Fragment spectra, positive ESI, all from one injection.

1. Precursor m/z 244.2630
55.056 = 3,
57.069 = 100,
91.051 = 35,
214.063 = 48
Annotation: Ion formula C15H34NO+; adduct and structure open. (p = 0.92). Elutes at 2.0 min.
Annotated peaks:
m/z 57.069 C4H9+

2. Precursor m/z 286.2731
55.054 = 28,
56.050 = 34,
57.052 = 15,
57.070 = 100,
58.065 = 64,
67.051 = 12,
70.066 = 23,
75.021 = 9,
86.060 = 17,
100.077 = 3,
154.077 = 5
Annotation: Ion formula C17H36NO2+; adduct and structure open. (p = 1.00). Elutes at 2.1 min.
Annotated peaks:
m/z 55.054 C4H7+
m/z 56.050 C3H6N+
m/z 57.070 C4H9+
m/z 58.065 C3H8N+
m/z 70.066 C4H8N+
m/z 86.060 C4H8NO+

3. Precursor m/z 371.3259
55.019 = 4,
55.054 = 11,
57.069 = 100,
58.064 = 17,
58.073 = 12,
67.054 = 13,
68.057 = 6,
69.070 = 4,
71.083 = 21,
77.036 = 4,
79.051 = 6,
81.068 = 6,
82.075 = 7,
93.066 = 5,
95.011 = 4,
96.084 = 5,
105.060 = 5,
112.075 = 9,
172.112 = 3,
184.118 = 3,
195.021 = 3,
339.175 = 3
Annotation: Ion formula C21H43N2O3+; adduct and structure open. (p = 0.99). Elutes at 2.2 min.
Annotated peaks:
m/z 55.054 C4H7+
m/z 57.069 C4H9+
m/z 58.064 C3H8N+
m/z 67.054 C5H7+
m/z 81.068 C6H9+
m/z 93.066 C2H9N2O2+
m/z 95.011 C5H3O2+
m/z 112.075 C6H10NO+

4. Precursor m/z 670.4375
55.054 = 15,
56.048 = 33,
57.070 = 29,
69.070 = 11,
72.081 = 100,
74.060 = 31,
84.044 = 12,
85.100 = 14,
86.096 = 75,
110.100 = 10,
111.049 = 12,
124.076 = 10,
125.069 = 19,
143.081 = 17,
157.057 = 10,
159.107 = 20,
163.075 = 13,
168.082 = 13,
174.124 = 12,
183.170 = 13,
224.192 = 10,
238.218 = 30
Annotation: Ion formula C33H60N5O9+; adduct and structure open. Likely class: Peptidomimetics. (p = 0.97). Elutes at 2.4 min.
Annotated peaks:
m/z 55.054 C4H7+
m/z 56.048 C3H6N+
m/z 57.070 C4H9+
m/z 69.070 C5H9+
m/z 72.081 C4H10N+
m/z 74.060 C3H8NO+
m/z 84.044 C4H6NO+
m/z 85.100 C6H13+
m/z 86.096 C5H12N+
m/z 124.076 C7H10NO+
m/z 143.081 C6H11N2O2+
m/z 163.075 C10H11O2+
m/z 174.124 C7H16N3O2+
m/z 238.218 C15H28NO+

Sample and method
Organism: Antarctic bacteria
MS platform: Agilent QTOF
Preparation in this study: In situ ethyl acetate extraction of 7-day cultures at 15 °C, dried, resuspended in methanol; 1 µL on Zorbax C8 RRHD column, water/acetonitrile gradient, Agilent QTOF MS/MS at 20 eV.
Treatment: lipopolysaccharide (LPS)
Medium: ISP4
Title: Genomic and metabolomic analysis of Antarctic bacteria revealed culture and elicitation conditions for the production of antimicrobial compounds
Keywords: Metabolome, Antarctic, Bacteria
